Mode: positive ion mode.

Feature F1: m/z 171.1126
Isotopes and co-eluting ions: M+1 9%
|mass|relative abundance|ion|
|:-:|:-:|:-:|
|72.045|3|C3H6NO+ (loss of C5H9NO)|
|89.071|4|C3H9N2O+ (loss of C5H6O)|
|125.107|54|C7H13N2+ (loss of CH2O2)|
|171.113|100|C8H15N2O2+ precursor|
Ion C8H15N2O2+, likely [M+H]+ of C8H14N2O2; structure open. Class: Carboxylic acids and derivatives. Retention time: 6.7 min. CE 35.

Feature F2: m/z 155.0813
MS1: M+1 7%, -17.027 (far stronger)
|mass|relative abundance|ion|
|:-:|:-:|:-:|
|70.066|1|C4H8N+ (loss of C3H3NO2)|
|94.066|1|C6H8N+ (loss of CH3NO2)|
|111.092|4|C6H11N2+ (loss of CO2)|
|155.081|100|C7H11N2O2+ precursor|
Ion C7H11N2O2+, likely [M+H]+ of C7H10N2O2; structure open. Retention time: 6.7 min. CE 35.

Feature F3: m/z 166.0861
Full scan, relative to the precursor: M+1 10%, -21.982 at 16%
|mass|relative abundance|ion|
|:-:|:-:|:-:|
|120.081|100|C8H10N+ (loss of CH2O2)|
|166.086|7|C9H12NO2+ precursor|
[M+H]+ of Phenylalanine (C9H11NO2); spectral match. NC(Cc1ccccc1)C(=O)O. Class: Organic acids and derivatives > Carboxylic acids and derivatives. Retention time: 6.7 min. CE 35.

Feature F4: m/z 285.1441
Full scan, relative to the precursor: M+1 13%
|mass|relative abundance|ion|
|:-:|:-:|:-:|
|138.055|2|C7H8NO2+|
|195.113|2|C10H15N2O2+ (loss of C3H6O3)|
|197.092|32|C9H13N2O3+ (loss of C4H8O2)|
|226.131|11|C11H18N2O3+•|
|239.103|2|C11H15N2O4+ (loss of C2H6O)|
|241.082|18|C10H13N2O5+ (loss of C3H8)|
|270.121|12|C12H18N2O5+•|
|285.144|100|C13H21N2O5+ precursor|
C13H20N2O5, seen as [M+H]+. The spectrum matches Palythene, CC=CNC1=C(OC)C(=NCC(=O)O)CC(O)(CO)C1 (MSI level 2). Ambiguous: CCC=NC1=C(OC)C(=NCC(=O)O)CC(O)(CO)C1 fits too. (Organic acids and derivatives / Carboxylic acids and derivatives). Retention time: 6.7 min. CE 35.

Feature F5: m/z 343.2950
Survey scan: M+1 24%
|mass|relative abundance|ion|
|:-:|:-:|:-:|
|183.175|4|C12H23O+|
|240.232|100|C15H30NO+|
C19H38N2O3, seen as [M+H]+. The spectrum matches Lauramidopropyl betaine, CCCCCCCCCCCC(=O)NCCC[N+](C)(C)CC(=O)[O-] (MSI level 2). Chain isomers are possible. Class: Carboxylic acids and derivatives. Retention time: 6.7 min. CE 35.

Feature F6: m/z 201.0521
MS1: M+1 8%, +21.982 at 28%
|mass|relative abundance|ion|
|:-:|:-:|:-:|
|98.985|100|H4O4P+|
|127.015|75|C2H8O4P+ (loss of C3H6O2)|
Ion C5H14O6P+, likely [M+H]+ of C5H13O6P; structure open. Retention time: 6.8 min. CE 35.
Structure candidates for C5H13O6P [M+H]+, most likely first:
2,3-dihydroxypropyl ethyl hydrogen phosphate, CCOP(=O)(O)OCC(O)CO 39%
1,3-dihydroxypropan-2-yl ethyl hydrogen phosphate, CCOP(=O)(O)OC(CO)CO 19%
something else 42%

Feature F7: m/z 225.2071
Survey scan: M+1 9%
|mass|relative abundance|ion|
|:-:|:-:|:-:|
|70.066|22|C4H8N+|
|82.066|6|C5H8N+|
|96.081|100|C6H10N+|
|113.108|15|C6H13N2+|
|139.123|19|C8H15N2+ (loss of C4H10N2)|
|165.139|7|C10H17N2+ (loss of C2H8N2)|
|179.118|6||
|182.165|5|C10H20N3+ (loss of C2H5N)|
|208.181|74|C12H22N3+ (loss of NH3)|
|215.147|23||
|225.207|74|C12H25N4+ precursor|
Ion C12H25N4+, likely [M+H]+ of C12H24N4; structure open. Retention time: 6.8 min. CE 35.
Structure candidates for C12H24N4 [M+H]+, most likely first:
CC1CC2NC(C)NC3NC(C)CC(N1)C23 14%
5,12-dimethyl-1,4,8,11-tetrazacyclotetradeca-4,11-diene, CC1=NCCNCCC(C)=NCCNCC1 10%
CC1CC2NC(C)CC3NC(C)CC(N1)N32 4%
something else 72%

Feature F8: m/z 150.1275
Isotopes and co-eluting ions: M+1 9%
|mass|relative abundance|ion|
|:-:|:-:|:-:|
|88.076|1||
|104.026|1||
|121.089|1|C8H11N+•|
|135.104|2|C9H13N+•|
|150.128|100|C10H16N+ precursor|
Composition C10H16N+; not identified further. Retention time: 6.8 min. CE 35.

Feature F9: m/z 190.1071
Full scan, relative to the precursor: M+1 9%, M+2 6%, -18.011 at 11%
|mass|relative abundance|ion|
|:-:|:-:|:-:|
|70.066|4|C4H8N+|
|98.060|39|C5H8NO+ (loss of C3H8O3)|
|116.071|100|C5H10NO2+ (loss of C3H6O2)|
|190.107|42|C8H16NO4+ precursor|
Composition C8H16NO4+; not identified further. Class: Carboxylic acids and derivatives. Retention time: 6.8 min. CE 35.

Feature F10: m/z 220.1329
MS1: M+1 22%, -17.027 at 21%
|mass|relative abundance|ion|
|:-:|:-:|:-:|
|90.055|4|C3H8NO2+|
|161.096|100|C11H13O+ (loss of C2H5NO)|
|203.107|7|C13H15O2+ (loss of NH3)|
Composition C13H18NO2+; not identified further. Retention time: 6.8 min. CE 35.

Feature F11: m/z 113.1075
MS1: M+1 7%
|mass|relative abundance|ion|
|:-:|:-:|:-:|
|56.050|4|C3H6N+ (loss of C3H7N)|
|58.066|15|C3H8N+ (loss of C3H5N)|
|70.066|100|C4H8N+ (loss of C2H5N)|
|72.081|9|C4H10N+ (loss of C2H3N)|
|96.081|69|C6H10N+ (loss of NH3)|
|113.108|65|C6H13N2+ precursor|
Composition C6H13N2+; not identified further. Retention time: 6.8 min. CE 35.

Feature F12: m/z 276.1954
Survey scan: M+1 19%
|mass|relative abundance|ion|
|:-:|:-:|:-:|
|57.071|15|C4H9+|
|161.096|14|C11H13O+|
|177.127|11|C12H17O+ (loss of C5H9NO)|
|203.106|4|C13H15O2+ (loss of C4H11N)|
|217.159|8|C15H21O+ (loss of C2H5NO)|
|220.133|6|C13H18NO2+ (loss of C4H8)|
|233.190|13|C16H25O+ (loss of HNCO)|
|234.185|100|C15H24NO+ (loss of C2H2O)|
|259.169|4|C17H23O2+ (loss of NH3)|
|276.195|32|C17H26NO2+ precursor|
Composition C17H26NO2+; not identified further. Retention time: 6.8 min. CE 35.
Structure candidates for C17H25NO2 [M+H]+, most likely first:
CC(C)(C)c1cc(C2CC(=O)N2)cc(C(C)(C)C)c1O (in silico) 10%
3-(3,5-ditert-butyl-2-hydroxyphenyl)prop-2-enamide, CC(C)(C)c1cc(C=CC(N)=O)c(O)c(C(C)(C)C)c1 3%
something else 87%

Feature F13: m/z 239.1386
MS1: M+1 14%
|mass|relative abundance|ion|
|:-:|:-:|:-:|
|56.050|16|C3H6N+|
|148.112|11|C10H14N+ (loss of C2H5NO3)|
|164.107|8|C10H14NO+ (loss of C2H5NO2)|
|165.139|12|C10H17N2+ (loss of C2H2O3)|
|166.123|6|C10H16NO+ (loss of C2H3NO2)|
|176.107|12|C11H14NO+ (loss of CH5NO2)|
|193.133|80|C11H17N2O+ (loss of CH2O2)|
|194.118|4|C11H16NO2+ (loss of CH3NO)|
|212.128|12|C11H18NO3+ (loss of HCN)|
|217.028|4||
|221.128|23|C12H17N2O2+ (loss of H2O)|
|239.139|100|C12H19N2O3+ precursor|
Composition C12H19N2O3+; not identified further. Class: Carboxylic acids and derivatives. Retention time: 6.9 min. CE 35.
Structure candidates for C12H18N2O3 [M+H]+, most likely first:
O=C(O)C1C2CNCC(C2)C2CCCC(=O)N21 4%
2-amino-6-(2-formyl-5-methylpyrrol-1-yl)hexanoic acid, Cc1ccc(C=O)n1CCCCC(N)C(=O)O (in silico) 4%
O=C(O)C1CC2(CN1)CC1(CCCC1)NC2=O 3%
something else 89%

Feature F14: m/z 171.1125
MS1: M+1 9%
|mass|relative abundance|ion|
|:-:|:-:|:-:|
|72.045|2|C3H6NO+ (loss of C5H9NO)|
|89.071|3|C3H9N2O+ (loss of C5H6O)|
|125.107|50|C7H13N2+ (loss of CH2O2)|
|171.113|100|C8H15N2O2+ precursor|
Ion C8H15N2O2+, likely [M+H]+ of C8H14N2O2; structure open. Class: Carboxylic acids and derivatives. Retention time: 6.9 min. CE 35.

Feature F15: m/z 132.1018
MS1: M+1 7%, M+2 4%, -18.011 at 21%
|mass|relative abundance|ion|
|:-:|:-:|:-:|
|58.066|17|C3H8N+ (loss of C3H6O2)|
|59.074|12||
|72.081|1|C4H10N+ (loss of C2H4O2)|
|86.097|4|C5H12N+ (loss of CH2O2)|
|104.071|1|C4H10NO2+ (loss of C2H4)|
|132.102|100|C6H14NO2+ precursor|
Composition C6H14NO2+; not identified further. Retention time: 6.9 min. CE 35.
Structure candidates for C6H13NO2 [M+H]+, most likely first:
Alanine betaine, CC(C(=O)[O-])[N+](C)(C)C 27%
something else 73%

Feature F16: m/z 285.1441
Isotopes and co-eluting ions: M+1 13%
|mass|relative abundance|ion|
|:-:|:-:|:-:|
|138.055|2|C7H8NO2+|
|195.113|2|C10H15N2O2+ (loss of C3H6O3)|
|197.092|33|C9H13N2O3+ (loss of C4H8O2)|
|226.131|10|C11H18N2O3+•|
|239.102|2|C11H15N2O4+ (loss of C2H6O)|
|241.081|19|C10H13N2O5+ (loss of C3H8)|
|270.121|12||
|285.144|100|C13H21N2O5+ precursor|
C13H20N2O5, seen as [M+H]+. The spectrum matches Palythene, C(=CC)NC1=C(OC)C(=NCC(=O)O)CC(O)(CO)C1 (MSI level 2). Alternative with the same formula: CCC=NC1=C(OC)C(=NCC(=O)O)CC(O)(CO)C1. (Carboxylic acids and derivatives). Retention time: 6.9 min. CE 35.

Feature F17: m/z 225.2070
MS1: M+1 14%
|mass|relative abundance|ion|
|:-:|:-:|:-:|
|70.066|16|C4H8N+|
|82.066|7|C5H8N+|
|96.081|100|C6H10N+|
|113.108|13|C6H13N2+|
|139.123|20|C8H15N2+ (loss of C4H10N2)|
|165.139|6|C10H17N2+ (loss of C2H8N2)|
|208.180|56|C12H22N3+ (loss of NH3)|
|225.207|56|C12H25N4+ precursor|
Ion C12H25N4+, likely [M+H]+ of C12H24N4; structure open. Retention time: 7.0 min. CE 35.
Structure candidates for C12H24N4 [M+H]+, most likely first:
CC1CC2NC(C)NC3NC(C)CC(N1)C23 14%
5,12-dimethyl-1,4,8,11-tetrazacyclotetradeca-4,11-diene, CC1=NCCNCCC(C)=NCCNCC1 10%
CC1CC2NC(C)CC3NC(C)CC(N1)N32 4%
something else 72%

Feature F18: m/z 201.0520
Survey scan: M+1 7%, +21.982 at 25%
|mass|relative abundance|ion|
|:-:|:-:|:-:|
|98.985|100|H4O4P+|
|116.995|5|H6O5P+ (loss of C5H8O)|
|127.016|65|C2H8O4P+ (loss of C3H6O2)|
Ion C5H14O6P+, likely [M+H]+ of C5H13O6P; structure open. Retention time: 7.0 min. CE 35.
Structure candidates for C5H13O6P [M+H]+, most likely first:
2,3-dihydroxypropyl ethyl hydrogen phosphate, CCOP(=O)(O)OCC(O)CO 39%
1,3-dihydroxypropan-2-yl ethyl hydrogen phosphate, CCOP(=O)(O)OC(CO)CO 19%
something else 42%

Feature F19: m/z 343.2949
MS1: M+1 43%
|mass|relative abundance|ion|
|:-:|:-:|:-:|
|183.174|4|C12H23O+|
|240.232|100|C15H30NO+|
[M+H]+ of Lauramidopropyl betaine (C19H38N2O3); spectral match. C(CC[N+](C)(C)CC(=O)[O-])NC(=O)CCCCCCCCCCC Chain, branch and double-bond positions are not determined. Class: Organic acids and derivatives / Carboxylic acids and derivatives. Retention time: 7.0 min. CE 35.

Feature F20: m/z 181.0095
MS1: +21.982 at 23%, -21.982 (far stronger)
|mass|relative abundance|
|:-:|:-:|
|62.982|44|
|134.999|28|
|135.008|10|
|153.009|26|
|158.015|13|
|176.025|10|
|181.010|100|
No annotation. Retention time: 7.0 min. CE 35.

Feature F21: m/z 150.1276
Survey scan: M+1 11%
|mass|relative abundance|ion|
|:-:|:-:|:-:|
|88.076|1||
|121.089|1|C8H11N+•|
|135.104|2|C9H13N+•|
|150.128|100|C10H16N+ precursor|
Composition C10H16N+; not identified further. Retention time: 7.0 min. CE 35.

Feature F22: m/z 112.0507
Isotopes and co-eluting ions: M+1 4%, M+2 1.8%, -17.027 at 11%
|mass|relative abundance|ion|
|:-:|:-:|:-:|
|69.045|3|C3H5N2+ (loss of HNCO)|
|94.040|1|C4H4N3+ (loss of H2O)|
|95.024|8|C4H3N2O+ (loss of NH3)|
|95.061|1||
|112.051|100|C4H6N3O+ precursor|
Composition C4H6N3O+; not identified further. Class: Diazines. May be an in-source fragment. Retention time: 7.0 min. CE 35.

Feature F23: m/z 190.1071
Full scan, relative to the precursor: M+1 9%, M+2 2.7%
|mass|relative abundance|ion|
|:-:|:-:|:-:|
|70.066|4|C4H8N+|
|98.060|39|C5H8NO+ (loss of C3H8O3)|
|116.071|100|C5H10NO2+ (loss of C3H6O2)|
|190.107|45|C8H16NO4+ precursor|
Composition C8H16NO4+; not identified further. Class: Carboxylic acids and derivatives. Retention time: 7.0 min. CE 35.

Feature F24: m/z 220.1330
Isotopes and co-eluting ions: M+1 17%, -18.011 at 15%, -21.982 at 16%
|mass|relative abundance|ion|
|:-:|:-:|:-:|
|161.096|100|C11H13O+ (loss of C2H5NO)|
|164.107|5|C10H14NO+ (loss of C3H4O)|
|203.106|10|C13H15O2+ (loss of NH3)|
Composition C13H18NO2+; not identified further. Retention time: 7.0 min. CE 35.

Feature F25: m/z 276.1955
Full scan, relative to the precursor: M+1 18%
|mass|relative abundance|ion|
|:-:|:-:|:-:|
|57.071|14|C4H9+|
|161.096|15|C11H13O+|
|177.127|11|C12H17O+ (loss of C5H9NO)|
|203.106|5|C13H15O2+ (loss of C4H11N)|
|217.158|7|C15H21O+ (loss of C2H5NO)|
|220.133|6|C13H18NO2+ (loss of C4H8)|
|233.190|14|C16H25O+ (loss of HNCO)|
|234.185|100|C15H24NO+ (loss of C2H2O)|
|259.169|5|C17H23O2+ (loss of NH3)|
|276.195|40|C17H26NO2+ precursor|
Composition C17H26NO2+; not identified further. Retention time: 7.0 min. CE 35.
Structure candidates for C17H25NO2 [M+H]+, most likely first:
CC(C)(C)c1cc(C2CC(=O)N2)cc(C(C)(C)C)c1O (in silico) 10%
3-(3,5-ditert-butyl-2-hydroxyphenyl)prop-2-enamide, CC(C)(C)c1cc(C=CC(N)=O)c(O)c(C(C)(C)C)c1 3%
something else 87%

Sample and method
Instrument: Q Exactive
Preparation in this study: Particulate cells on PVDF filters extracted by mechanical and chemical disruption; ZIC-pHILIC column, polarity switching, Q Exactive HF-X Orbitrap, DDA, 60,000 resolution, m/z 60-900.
Latitude and longitude as deposited: 48.15 N, 123.01 W
Setting: Puget Sound seawater, 8 m depth, summer
Treatment: 13C7,15N-labelled homarine
Dose: 90 nM
Time: 48 hours
Method: HILIC positive mode DDA
Material: marine particulate matter on filter
Project: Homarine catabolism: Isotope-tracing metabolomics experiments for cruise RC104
